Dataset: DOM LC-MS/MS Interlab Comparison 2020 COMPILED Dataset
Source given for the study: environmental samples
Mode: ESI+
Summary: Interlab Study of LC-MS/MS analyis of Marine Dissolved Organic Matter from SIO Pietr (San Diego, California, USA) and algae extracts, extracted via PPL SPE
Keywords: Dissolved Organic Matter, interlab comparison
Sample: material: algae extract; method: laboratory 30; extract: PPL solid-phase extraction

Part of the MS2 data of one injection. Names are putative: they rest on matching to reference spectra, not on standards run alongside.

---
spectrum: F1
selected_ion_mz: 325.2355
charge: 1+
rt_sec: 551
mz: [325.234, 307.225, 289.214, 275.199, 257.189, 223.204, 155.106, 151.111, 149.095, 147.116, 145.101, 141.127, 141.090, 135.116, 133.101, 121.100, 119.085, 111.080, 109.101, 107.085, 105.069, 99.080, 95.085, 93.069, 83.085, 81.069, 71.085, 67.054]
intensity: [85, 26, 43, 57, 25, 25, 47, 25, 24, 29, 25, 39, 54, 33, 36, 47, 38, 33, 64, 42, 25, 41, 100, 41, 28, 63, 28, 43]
assignment: ["C19H33O4+ precursor", "C19H31O3+ (loss of H2O)", "C19H29O2+ (loss of 2 H2O)", "C18H27O2+ (loss of CH6O2)", "C18H25O+ (loss of CH8O3)", "C15H27O+ (loss of C4H6O3)", "C9H15O2+ (loss of C10H18O2)", "C10H15O+ (loss of C9H18O3)", "C10H13O+ (loss of C9H20O3)", "C11H15+ (loss of C8H18O4)", "C11H13+ (loss of C8H20O4)", "C9H17O+ (loss of C10H16O3)", "C8H13O2+ (loss of C11H20O2)", "C10H15+ (loss of C9H18O4)", "C10H13+ (loss of C9H20O4)", "C9H13+", "C9H11+", "C7H11O+", "C8H13+", "C8H11+", "C8H9+", "C6H11O+", "C7H11+", "C7H9+", "C6H11+", "C6H9+", "C5H11+", "C5H7+"]
-> Composition C19H33O4+; not identified further.

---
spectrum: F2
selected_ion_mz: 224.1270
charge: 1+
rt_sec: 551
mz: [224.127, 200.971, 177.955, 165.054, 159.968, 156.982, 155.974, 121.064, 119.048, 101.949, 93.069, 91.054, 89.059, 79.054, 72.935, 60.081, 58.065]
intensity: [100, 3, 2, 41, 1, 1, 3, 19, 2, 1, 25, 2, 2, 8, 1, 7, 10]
assignment: ["C12H18NO3+ precursor", null, null, "C9H9O3+ (loss of C3H9N)", null, null, null, "C8H9O+ (loss of C4H9NO2)", "C8H7O+ (loss of C4H11NO2)", null, "C7H9+ (loss of C5H9NO3)", "C7H7+ (loss of C5H11NO3)", null, "C6H7+ (loss of C6H11NO3)", null, "C3H10N+ (loss of C9H8O3)", "C3H8N+ (loss of C9H10O3)"]
-> Composition C12H18NO3+; not identified further.

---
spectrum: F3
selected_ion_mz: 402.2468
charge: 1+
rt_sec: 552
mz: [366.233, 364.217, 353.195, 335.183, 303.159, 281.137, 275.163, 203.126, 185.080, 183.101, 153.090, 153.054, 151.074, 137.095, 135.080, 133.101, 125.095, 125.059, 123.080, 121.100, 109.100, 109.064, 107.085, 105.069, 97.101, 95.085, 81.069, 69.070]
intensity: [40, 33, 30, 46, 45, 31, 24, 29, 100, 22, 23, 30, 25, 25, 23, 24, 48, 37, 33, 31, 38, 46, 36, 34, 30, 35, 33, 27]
assignment: [null, null, "C19H29O6+ (loss of CH7NO)", "C19H27O5+ (loss of CH9NO2)", null, null, "C17H23O3+ (loss of C3H13NO4)", "C10H19O4+ (loss of C10H17NO3)", "C9H13O4+", "C10H15O3+", "C9H13O2+", "C8H9O3+", "C9H11O2+", "C9H13O+", "C9H11O+", "C10H13+", "C8H13O+", "C7H9O2+", "C8H11O+", "C9H13+", "C8H13+", "C7H9O+", "C8H11+", "C8H9+", "C7H13+", "C7H11+", "C6H9+", "C5H9+"]
-> Likely formula C20H32O7 ([M+NH4]+, ion C20H36NO7+).

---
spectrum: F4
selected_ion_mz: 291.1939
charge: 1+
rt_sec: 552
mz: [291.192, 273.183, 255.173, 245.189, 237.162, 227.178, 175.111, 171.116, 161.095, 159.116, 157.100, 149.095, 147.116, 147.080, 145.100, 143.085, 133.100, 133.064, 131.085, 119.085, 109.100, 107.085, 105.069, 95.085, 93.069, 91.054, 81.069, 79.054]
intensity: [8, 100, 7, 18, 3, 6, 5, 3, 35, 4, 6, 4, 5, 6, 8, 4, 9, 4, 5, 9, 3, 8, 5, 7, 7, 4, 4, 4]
assignment: ["C18H27O3+ precursor", "C18H25O2+ (loss of H2O)", "C18H23O+ (loss of 2 H2O)", "C17H25O+ (loss of CH2O2)", null, "C17H23+ (loss of CH2O2 + H2O)", "C12H15O+ (loss of C6H12O2)", null, "C11H13O+ (loss of C7H14O2)", "C12H15+ (loss of C6H12O3)", "C12H13+ (loss of C6H14O3)", "C10H13O+ (loss of C8H14O2)", "C11H15+ (loss of C7H12O3)", "C10H11O+ (loss of C8H16O2)", "C11H13+ (loss of C7H14O3)", null, "C10H13+ (loss of C8H14O3)", null, "C10H11+ (loss of C8H16O3)", "C9H11+ (loss of C9H16O3)", null, "C8H11+ (loss of C10H16O3)", "C8H9+ (loss of C10H18O3)", "C7H11+ (loss of C11H16O3)", "C7H9+ (loss of C11H18O3)", "C7H7+", "C6H9+", "C6H7+"]
-> Composition C18H27O3+; not identified further.

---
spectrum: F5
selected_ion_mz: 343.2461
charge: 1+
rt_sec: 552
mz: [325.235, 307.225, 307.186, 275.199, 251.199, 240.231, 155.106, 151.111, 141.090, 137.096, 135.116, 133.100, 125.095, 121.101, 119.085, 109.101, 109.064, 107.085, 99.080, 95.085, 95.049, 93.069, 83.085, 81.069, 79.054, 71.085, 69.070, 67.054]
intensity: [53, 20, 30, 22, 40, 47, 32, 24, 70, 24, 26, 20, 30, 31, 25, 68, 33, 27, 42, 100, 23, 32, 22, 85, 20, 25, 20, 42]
assignment: ["C19H33O4+ (loss of H2O)", "C19H31O3+ (loss of 2 H2O)", null, "C18H27O2+ (loss of CH8O3)", "C16H27O2+ (loss of C3H8O3)", null, "C9H15O2+ (loss of C10H20O3)", "C10H15O+ (loss of C9H20O4)", "C8H13O2+", "C9H13O+", "C10H15+", "C10H13+", "C8H13O+", "C9H13+", "C9H11+", "C8H13+", "C7H9O+", "C8H11+", "C6H11O+", "C7H11+", "C6H7O+", "C7H9+", "C6H11+", "C6H9+", "C6H7+", "C5H11+", "C5H9+", "C5H7+"]
-> Likely formula C19H34O5 ([M+H]+, ion C19H35O5+).

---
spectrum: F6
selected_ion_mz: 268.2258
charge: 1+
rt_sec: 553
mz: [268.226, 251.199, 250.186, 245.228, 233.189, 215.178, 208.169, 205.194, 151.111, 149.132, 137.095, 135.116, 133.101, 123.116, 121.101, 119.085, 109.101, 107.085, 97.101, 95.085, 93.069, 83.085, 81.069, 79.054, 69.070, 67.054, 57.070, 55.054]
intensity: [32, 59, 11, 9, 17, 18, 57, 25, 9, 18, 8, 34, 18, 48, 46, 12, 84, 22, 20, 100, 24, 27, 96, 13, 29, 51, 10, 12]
assignment: ["C16H30NO2+ precursor", "C16H27O2+ (loss of NH3)", null, null, "C16H25O+ (loss of H2O + NH3)", "C16H23+ (loss of 2 H2O + NH3)", "C13H22NO+ (loss of C3H8O)", "C15H25+ (loss of CH5NO2)", "C10H15O+ (loss of C6H15NO)", "C11H17+ (loss of C5H13NO2)", "C9H13O+ (loss of C7H17NO)", "C10H15+ (loss of C6H15NO2)", "C10H13+ (loss of C6H17NO2)", "C9H15+ (loss of C7H15NO2)", "C9H13+ (loss of C7H17NO2)", "C9H11+ (loss of C7H19NO2)", "C8H13+ (loss of C8H17NO2)", "C8H11+ (loss of C8H19NO2)", "C7H13+ (loss of C9H17NO2)", "C7H11+ (loss of C9H19NO2)", "C7H9+ (loss of C9H21NO2)", "C6H11+ (loss of C10H19NO2)", "C6H9+ (loss of C10H21NO2)", "C6H7+ (loss of C10H23NO2)", "C5H9+ (loss of C11H21NO2)", "C5H7+", "C4H9+", "C4H7+"]
-> Composition C16H30NO2+; not identified further.

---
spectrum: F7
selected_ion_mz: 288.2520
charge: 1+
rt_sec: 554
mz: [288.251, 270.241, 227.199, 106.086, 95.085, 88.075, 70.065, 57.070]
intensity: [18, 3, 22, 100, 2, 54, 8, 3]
assignment: ["C16H34NO3+ precursor", "C16H32NO2+ (loss of H2O)", "C14H27O2+ (loss of C2H7NO)", "C4H12NO2+ (loss of C12H22O)", "C7H11+ (loss of C9H23NO3)", "C4H10NO+", "C4H8N+", "C4H9+"]
-> [M+H]+, C16H33NO3, CCCCCCCCCCCC(=O)N(CCO)CCO, Lauryl diethanolamide [level 2] Branching and double-bond position are not determined by this spectrum. Belongs to Lipids and lipid-like molecules / Fatty Acyls.

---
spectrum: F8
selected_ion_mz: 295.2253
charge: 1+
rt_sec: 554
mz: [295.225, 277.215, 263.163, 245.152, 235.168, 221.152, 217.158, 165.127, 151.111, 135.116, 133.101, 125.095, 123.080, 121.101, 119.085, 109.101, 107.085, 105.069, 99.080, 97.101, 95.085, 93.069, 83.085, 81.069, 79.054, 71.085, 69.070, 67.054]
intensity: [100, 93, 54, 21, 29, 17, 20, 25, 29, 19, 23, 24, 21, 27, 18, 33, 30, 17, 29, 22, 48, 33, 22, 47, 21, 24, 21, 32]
assignment: ["C18H31O3+ precursor", "C18H29O2+ (loss of H2O)", null, null, "C15H23O2+ (loss of C3H8O)", "C14H21O2+ (loss of C4H10O)", "C15H21O+ (loss of C3H10O2)", "C11H17O+ (loss of C7H14O2)", "C10H15O+ (loss of C8H16O2)", "C10H15+ (loss of C8H16O3)", "C10H13+ (loss of C8H18O3)", "C8H13O+ (loss of C10H18O2)", "C8H11O+ (loss of C10H20O2)", "C9H13+ (loss of C9H18O3)", "C9H11+ (loss of C9H20O3)", "C8H13+ (loss of C10H18O3)", "C8H11+ (loss of C10H20O3)", "C8H9+ (loss of C10H22O3)", "C6H11O+ (loss of C12H20O2)", "C7H13+ (loss of C11H18O3)", "C7H11+", "C7H9+", "C6H11+", "C6H9+", "C6H7+", "C5H11+", "C5H9+", "C5H7+"]
-> Composition C18H31O3+; not identified further.

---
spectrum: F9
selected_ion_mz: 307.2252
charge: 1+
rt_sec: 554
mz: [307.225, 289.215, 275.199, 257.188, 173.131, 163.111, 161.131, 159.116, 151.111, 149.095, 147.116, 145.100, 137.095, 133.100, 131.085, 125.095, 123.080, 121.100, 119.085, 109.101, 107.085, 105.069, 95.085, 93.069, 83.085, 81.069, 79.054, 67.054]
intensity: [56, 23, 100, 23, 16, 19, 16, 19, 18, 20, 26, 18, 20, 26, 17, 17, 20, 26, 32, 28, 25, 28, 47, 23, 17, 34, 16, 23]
assignment: ["C19H31O3+ precursor", "C19H29O2+ (loss of H2O)", "C18H27O2+ (loss of CH4O)", "C18H25O+ (loss of CH6O2)", "C13H17+ (loss of C6H14O3)", "C11H15O+ (loss of C8H16O2)", "C12H17+ (loss of C7H14O3)", "C12H15+ (loss of C7H16O3)", "C10H15O+ (loss of C9H16O2)", "C10H13O+ (loss of C9H18O2)", "C11H15+ (loss of C8H16O3)", "C11H13+ (loss of C8H18O3)", "C9H13O+ (loss of C10H18O2)", "C10H13+ (loss of C9H18O3)", "C10H11+ (loss of C9H20O3)", "C8H13O+ (loss of C11H18O2)", "C8H11O+ (loss of C11H20O2)", "C9H13+ (loss of C10H18O3)", "C9H11+ (loss of C10H20O3)", "C8H13+ (loss of C11H18O3)", "C8H11+", "C8H9+", "C7H11+", "C7H9+", "C6H11+", "C6H9+", "C6H7+", "C5H7+"]
-> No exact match. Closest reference: FA 18:2;O3 ([M+H-2H2O]+ 293.2111), shifted by +14.0157 (+CH2). 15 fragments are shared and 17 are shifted. Ion formula C19H31O3+. Likely change: one more CH2 (methylated form or homolog). Treat the relationship as a lead only. Co-elutes with F5, which gives this ion as a fragment: possibly formed in the source.

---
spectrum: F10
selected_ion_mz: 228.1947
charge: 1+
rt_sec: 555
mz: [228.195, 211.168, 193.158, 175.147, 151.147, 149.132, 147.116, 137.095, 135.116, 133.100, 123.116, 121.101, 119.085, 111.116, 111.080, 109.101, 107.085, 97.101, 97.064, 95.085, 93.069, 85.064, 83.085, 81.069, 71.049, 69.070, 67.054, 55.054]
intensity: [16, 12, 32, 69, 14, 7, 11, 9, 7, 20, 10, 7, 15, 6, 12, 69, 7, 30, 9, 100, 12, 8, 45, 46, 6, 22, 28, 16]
assignment: ["C13H26NO2+ precursor", "C13H23O2+ (loss of NH3)", "C13H21O+ (loss of H2O + NH3)", "C13H19+ (loss of 2 H2O + NH3)", "C11H19+ (loss of C2H7NO2)", "C11H17+ (loss of C2H9NO2)", "C11H15+ (loss of C2H11NO2)", null, "C10H15+ (loss of C3H11NO2)", "C10H13+ (loss of C3H13NO2)", "C9H15+ (loss of C4H11NO2)", "C9H13+ (loss of C4H13NO2)", "C9H11+ (loss of C4H15NO2)", "C8H15+ (loss of C5H11NO2)", "C7H11O+ (loss of C6H15NO)", "C8H13+ (loss of C5H13NO2)", "C8H11+ (loss of C5H15NO2)", "C7H13+ (loss of C6H13NO2)", "C6H9O+ (loss of C7H17NO)", "C7H11+ (loss of C6H15NO2)", "C7H9+ (loss of C6H17NO2)", "C5H9O+ (loss of C8H17NO)", "C6H11+ (loss of C7H15NO2)", "C6H9+ (loss of C7H17NO2)", "C4H7O+ (loss of C9H19NO)", "C5H9+ (loss of C8H17NO2)", "C5H7+ (loss of C8H19NO2)", "C4H7+ (loss of C9H19NO2)"]
-> Composition C13H26NO2+; not identified further. Class: Fatty Acyls.

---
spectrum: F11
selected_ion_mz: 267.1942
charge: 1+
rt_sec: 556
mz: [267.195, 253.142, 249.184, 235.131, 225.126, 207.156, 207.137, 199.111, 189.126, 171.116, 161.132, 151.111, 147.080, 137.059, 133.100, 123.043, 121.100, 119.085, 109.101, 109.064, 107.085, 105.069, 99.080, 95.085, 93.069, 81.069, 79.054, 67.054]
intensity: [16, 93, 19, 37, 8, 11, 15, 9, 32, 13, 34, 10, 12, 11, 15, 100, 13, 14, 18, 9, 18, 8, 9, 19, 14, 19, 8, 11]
assignment: ["C16H27O3+ precursor", null, "C16H25O2+ (loss of H2O)", null, null, null, "C13H19O2+ (loss of C3H8O)", null, "C13H17O+ (loss of C3H10O2)", "C13H15+ (loss of C3H12O3)", "C12H17+ (loss of C4H10O3)", "C10H15O+ (loss of C6H12O2)", null, "C8H9O2+ (loss of C8H18O)", "C10H13+ (loss of C6H14O3)", "C7H7O2+ (loss of C9H20O)", "C9H13+ (loss of C7H14O3)", "C9H11+ (loss of C7H16O3)", "C8H13+ (loss of C8H14O3)", "C7H9O+ (loss of C9H18O2)", "C8H11+ (loss of C8H16O3)", "C8H9+ (loss of C8H18O3)", "C6H11O+ (loss of C10H16O2)", "C7H11+ (loss of C9H16O3)", "C7H9+ (loss of C9H18O3)", "C6H9+ (loss of C10H18O3)", "C6H7+ (loss of C10H20O3)", "C5H7+"]
-> Composition C16H27O3+; not identified further.

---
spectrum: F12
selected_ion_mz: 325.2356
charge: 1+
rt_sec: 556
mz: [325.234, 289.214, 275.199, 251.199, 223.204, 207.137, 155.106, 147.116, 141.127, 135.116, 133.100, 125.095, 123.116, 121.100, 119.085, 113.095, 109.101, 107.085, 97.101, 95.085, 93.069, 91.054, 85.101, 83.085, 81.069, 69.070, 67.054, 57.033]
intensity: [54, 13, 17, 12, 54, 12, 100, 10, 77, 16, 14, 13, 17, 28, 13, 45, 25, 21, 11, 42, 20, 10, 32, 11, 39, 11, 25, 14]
assignment: ["C19H33O4+ precursor", "C19H29O2+ (loss of 2 H2O)", "C18H27O2+ (loss of CH6O2)", "C16H27O2+ (loss of C3H6O2)", "C15H27O+ (loss of C4H6O3)", "C13H19O2+ (loss of C6H14O2)", "C9H15O2+ (loss of C10H18O2)", "C11H15+ (loss of C8H18O4)", "C9H17O+ (loss of C10H16O3)", "C10H15+ (loss of C9H18O4)", "C10H13+ (loss of C9H20O4)", "C8H13O+", "C9H15+", "C9H13+", "C9H11+", "C7H13O+", "C8H13+", "C8H11+", "C7H13+", "C7H11+", "C7H9+", "C7H7+", "C6H13+", "C6H11+", "C6H9+", "C5H9+", "C5H7+", "C3H5O+"]
-> Ion formula probably C19H33O4+.

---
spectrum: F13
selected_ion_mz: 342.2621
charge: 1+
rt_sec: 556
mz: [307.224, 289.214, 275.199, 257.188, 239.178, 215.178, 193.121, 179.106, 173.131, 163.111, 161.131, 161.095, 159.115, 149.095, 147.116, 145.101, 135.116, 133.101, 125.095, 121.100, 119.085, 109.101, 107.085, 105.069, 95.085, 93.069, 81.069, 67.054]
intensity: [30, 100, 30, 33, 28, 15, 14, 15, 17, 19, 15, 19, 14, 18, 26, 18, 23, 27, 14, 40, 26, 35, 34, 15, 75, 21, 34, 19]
assignment: ["C19H31O3+ (loss of H2O + NH3)", "C19H29O2+ (loss of 2 H2O + NH3)", "C18H27O2+ (loss of CH9NO2)", "C18H25O+ (loss of CH11NO3)", "C18H23+ (loss of CH13NO4)", "C16H23+ (loss of C3H13NO4)", null, "C11H15O2+ (loss of C8H21NO2)", "C13H17+ (loss of C6H19NO4)", "C11H15O+ (loss of C8H21NO3)", "C12H17+ (loss of C7H19NO4)", "C11H13O+ (loss of C8H23NO3)", "C12H15+ (loss of C7H21NO4)", "C10H13O+ (loss of C9H23NO3)", "C11H15+ (loss of C8H21NO4)", "C11H13+ (loss of C8H23NO4)", "C10H15+", "C10H13+", "C8H13O+", "C9H13+", "C9H11+", "C8H13+", "C8H11+", "C8H9+", "C7H11+", "C7H9+", "C6H9+", "C5H7+"]
-> Composition C19H36NO4+; not identified further.

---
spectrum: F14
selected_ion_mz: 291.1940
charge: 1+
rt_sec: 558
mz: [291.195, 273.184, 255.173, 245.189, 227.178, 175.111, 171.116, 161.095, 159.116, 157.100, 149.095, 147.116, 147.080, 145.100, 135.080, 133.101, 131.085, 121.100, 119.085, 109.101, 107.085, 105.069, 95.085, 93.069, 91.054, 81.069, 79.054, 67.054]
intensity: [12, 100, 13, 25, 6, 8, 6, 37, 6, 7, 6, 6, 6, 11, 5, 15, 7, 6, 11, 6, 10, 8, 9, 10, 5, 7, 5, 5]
assignment: ["C18H27O3+ precursor", "C18H25O2+ (loss of H2O)", "C18H23O+ (loss of 2 H2O)", "C17H25O+ (loss of CH2O2)", "C17H23+ (loss of CH2O2 + H2O)", "C12H15O+ (loss of C6H12O2)", "C13H15+ (loss of C5H12O3)", "C11H13O+ (loss of C7H14O2)", "C12H15+ (loss of C6H12O3)", "C12H13+ (loss of C6H14O3)", "C10H13O+ (loss of C8H14O2)", "C11H15+ (loss of C7H12O3)", "C10H11O+ (loss of C8H16O2)", "C11H13+ (loss of C7H14O3)", "C9H11O+ (loss of C9H16O2)", "C10H13+ (loss of C8H14O3)", "C10H11+ (loss of C8H16O3)", "C9H13+ (loss of C9H14O3)", "C9H11+ (loss of C9H16O3)", "C8H13+ (loss of C10H14O3)", "C8H11+ (loss of C10H16O3)", "C8H9+ (loss of C10H18O3)", "C7H11+ (loss of C11H16O3)", "C7H9+ (loss of C11H18O3)", "C7H7+", "C6H9+", "C6H7+", "C5H7+"]
-> Composition C18H27O3+; not identified further.

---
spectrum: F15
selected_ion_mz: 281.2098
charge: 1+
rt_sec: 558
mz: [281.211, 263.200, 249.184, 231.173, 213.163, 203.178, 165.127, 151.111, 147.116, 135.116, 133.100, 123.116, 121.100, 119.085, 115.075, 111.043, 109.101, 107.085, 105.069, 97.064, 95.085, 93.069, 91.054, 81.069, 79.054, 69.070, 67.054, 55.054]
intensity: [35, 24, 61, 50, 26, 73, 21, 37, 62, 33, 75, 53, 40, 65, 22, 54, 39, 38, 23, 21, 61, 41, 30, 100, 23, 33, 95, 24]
assignment: ["C17H29O3+ precursor", "C17H27O2+ (loss of H2O)", null, null, null, null, "C11H17O+ (loss of C6H12O2)", "C10H15O+ (loss of C7H14O2)", "C11H15+ (loss of C6H14O3)", "C10H15+ (loss of C7H14O3)", "C10H13+ (loss of C7H16O3)", "C9H15+ (loss of C8H14O3)", "C9H13+ (loss of C8H16O3)", "C9H11+ (loss of C8H18O3)", null, null, "C8H13+ (loss of C9H16O3)", "C8H11+ (loss of C9H18O3)", "C8H9+ (loss of C9H20O3)", "C6H9O+ (loss of C11H20O2)", "C7H11+ (loss of C10H18O3)", "C7H9+ (loss of C10H20O3)", "C7H7+ (loss of C10H22O3)", "C6H9+", "C6H7+", "C5H9+", "C5H7+", "C4H7+"]
-> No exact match. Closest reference: FA 18:3;O ([M+H]+ 295.2268), shifted by -14.0157 (-CH2). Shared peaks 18, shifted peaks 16. That gives C17H28O3 ([M+H]+). The link is tentative.

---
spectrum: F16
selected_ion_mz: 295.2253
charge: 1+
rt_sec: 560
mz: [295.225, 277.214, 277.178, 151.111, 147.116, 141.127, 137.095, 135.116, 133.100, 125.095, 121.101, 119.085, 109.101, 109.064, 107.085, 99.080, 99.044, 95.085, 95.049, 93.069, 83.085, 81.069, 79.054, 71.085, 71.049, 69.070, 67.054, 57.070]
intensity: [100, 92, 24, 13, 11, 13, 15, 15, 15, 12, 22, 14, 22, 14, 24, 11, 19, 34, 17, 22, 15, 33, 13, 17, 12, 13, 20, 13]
assignment: ["C18H31O3+ precursor", "C18H29O2+ (loss of H2O)", null, "C10H15O+ (loss of C8H16O2)", "C11H15+ (loss of C7H16O3)", "C9H17O+ (loss of C9H14O2)", "C9H13O+ (loss of C9H18O2)", "C10H15+ (loss of C8H16O3)", "C10H13+ (loss of C8H18O3)", "C8H13O+ (loss of C10H18O2)", "C9H13+ (loss of C9H18O3)", "C9H11+ (loss of C9H20O3)", "C8H13+ (loss of C10H18O3)", "C7H9O+ (loss of C11H22O2)", "C8H11+ (loss of C10H20O3)", "C6H11O+ (loss of C12H20O2)", "C5H7O2+ (loss of C13H24O)", "C7H11+", "C6H7O+", "C7H9+", "C6H11+", "C6H9+", "C6H7+", "C5H11+", "C4H7O+", "C5H9+", "C5H7+", "C4H9+"]
-> Composition C18H31O3+; not identified further.

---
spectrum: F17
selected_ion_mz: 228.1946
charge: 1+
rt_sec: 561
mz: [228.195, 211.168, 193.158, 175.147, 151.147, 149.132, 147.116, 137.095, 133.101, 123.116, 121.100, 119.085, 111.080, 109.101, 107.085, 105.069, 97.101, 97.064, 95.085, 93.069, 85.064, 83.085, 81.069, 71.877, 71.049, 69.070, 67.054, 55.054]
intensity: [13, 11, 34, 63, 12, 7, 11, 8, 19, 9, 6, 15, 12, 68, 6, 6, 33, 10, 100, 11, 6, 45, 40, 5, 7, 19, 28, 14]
assignment: ["C13H26NO2+ precursor", "C13H23O2+ (loss of NH3)", "C13H21O+ (loss of H2O + NH3)", "C13H19+ (loss of 2 H2O + NH3)", "C11H19+ (loss of C2H7NO2)", "C11H17+ (loss of C2H9NO2)", "C11H15+ (loss of C2H11NO2)", null, "C10H13+ (loss of C3H13NO2)", "C9H15+ (loss of C4H11NO2)", "C9H13+ (loss of C4H13NO2)", "C9H11+ (loss of C4H15NO2)", "C7H11O+ (loss of C6H15NO)", "C8H13+ (loss of C5H13NO2)", "C8H11+ (loss of C5H15NO2)", "C8H9+ (loss of C5H17NO2)", "C7H13+ (loss of C6H13NO2)", "C6H9O+ (loss of C7H17NO)", "C7H11+ (loss of C6H15NO2)", "C7H9+ (loss of C6H17NO2)", "C5H9O+ (loss of C8H17NO)", "C6H11+ (loss of C7H15NO2)", "C6H9+ (loss of C7H17NO2)", null, "C4H7O+ (loss of C9H19NO)", "C5H9+ (loss of C8H17NO2)", "C5H7+ (loss of C8H19NO2)", "C4H7+ (loss of C9H19NO2)"]
-> Composition C13H26NO2+; not identified further. Class: Fatty Acyls.

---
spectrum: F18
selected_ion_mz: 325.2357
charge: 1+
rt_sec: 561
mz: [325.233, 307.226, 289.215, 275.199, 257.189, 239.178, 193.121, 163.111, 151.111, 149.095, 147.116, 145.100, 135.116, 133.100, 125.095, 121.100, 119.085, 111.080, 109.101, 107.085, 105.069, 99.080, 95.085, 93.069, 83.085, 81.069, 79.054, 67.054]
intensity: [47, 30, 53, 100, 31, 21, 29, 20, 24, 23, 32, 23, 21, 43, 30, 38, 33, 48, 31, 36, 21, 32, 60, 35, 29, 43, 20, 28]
assignment: ["C19H33O4+ precursor", "C19H31O3+ (loss of H2O)", "C19H29O2+ (loss of 2 H2O)", "C18H27O2+ (loss of CH6O2)", "C18H25O+ (loss of CH8O3)", "C18H23+ (loss of CH10O4)", null, "C11H15O+ (loss of C8H18O3)", "C10H15O+ (loss of C9H18O3)", "C10H13O+ (loss of C9H20O3)", "C11H15+ (loss of C8H18O4)", "C11H13+ (loss of C8H20O4)", "C10H15+ (loss of C9H18O4)", "C10H13+ (loss of C9H20O4)", "C8H13O+", "C9H13+", "C9H11+", "C7H11O+", "C8H13+", "C8H11+", "C8H9+", null, "C7H11+", "C7H9+", "C6H11+", "C6H9+", "C6H7+", "C5H7+"]
-> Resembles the [M+H-H2O]+ spectrum of FA 18:2;O3 (m/z 311.2217); the precursor differs by +CH2. 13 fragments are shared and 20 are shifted. Ion formula C19H33O4+. The scaffold is a hypothesis.

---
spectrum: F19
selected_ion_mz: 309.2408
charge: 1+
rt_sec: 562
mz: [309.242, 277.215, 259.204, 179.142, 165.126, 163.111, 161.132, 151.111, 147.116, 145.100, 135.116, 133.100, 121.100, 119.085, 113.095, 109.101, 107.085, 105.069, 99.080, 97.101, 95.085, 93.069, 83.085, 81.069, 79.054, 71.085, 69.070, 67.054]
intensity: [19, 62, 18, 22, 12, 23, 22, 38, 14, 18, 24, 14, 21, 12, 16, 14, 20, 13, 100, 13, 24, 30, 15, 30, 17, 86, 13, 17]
assignment: ["C19H33O3+ precursor", "C18H29O2+ (loss of CH4O)", "C18H27O+ (loss of CH6O2)", "C12H19O+ (loss of C7H14O2)", "C11H17O+ (loss of C8H16O2)", "C11H15O+ (loss of C8H18O2)", "C12H17+ (loss of C7H16O3)", "C10H15O+ (loss of C9H18O2)", "C11H15+ (loss of C8H18O3)", "C11H13+ (loss of C8H20O3)", "C10H15+ (loss of C9H18O3)", "C10H13+ (loss of C9H20O3)", "C9H13+ (loss of C10H20O3)", "C9H11+ (loss of C10H22O3)", "C7H13O+ (loss of C12H20O2)", "C8H13+", "C8H11+", "C8H9+", "C6H11O+", "C7H13+", "C7H11+", "C7H9+", "C6H11+", "C6H9+", "C6H7+", "C5H11+", "C5H9+", "C5H7+"]
-> Composition C19H33O3+; not identified further. Class: Fatty Acyls.

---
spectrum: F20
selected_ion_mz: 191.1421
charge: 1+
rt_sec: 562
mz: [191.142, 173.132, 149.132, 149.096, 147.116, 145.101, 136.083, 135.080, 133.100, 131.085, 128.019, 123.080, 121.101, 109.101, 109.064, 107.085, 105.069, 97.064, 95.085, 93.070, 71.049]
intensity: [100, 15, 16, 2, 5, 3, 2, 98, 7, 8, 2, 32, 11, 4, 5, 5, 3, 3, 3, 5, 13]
assignment: ["C13H19O+ precursor", "C13H17+ (loss of H2O)", "C11H17+ (loss of C2H2O)", null, "C11H15+ (loss of C2H4O)", null, null, "C9H11O+ (loss of C4H8)", "C10H13+ (loss of C3H6O)", "C10H11+ (loss of C3H8O)", null, "C8H11O+ (loss of C5H8)", "C9H13+ (loss of C4H6O)", "C8H13+ (loss of C5H6O)", "C7H9O+ (loss of C6H10)", "C8H11+ (loss of C5H8O)", null, null, null, "C7H9+ (loss of C6H10O)", "C4H7O+ (loss of C9H12)"]
-> Composition C13H19O+; not identified further.
Structure candidates, most likely first: 4-(2,6,6-trimethylcyclohex-2-en-1-ylidene)but-3-en-2-one, CC(=O)C=C=C1C(C)=CCCC1(C)C as [M+H]+: 13%; hydroxy-beta-ionone, CC(=O)C=CC1=C(C)CC(O)CC1(C)C as [M+H-H2O]+: 6%; not listed: 81%
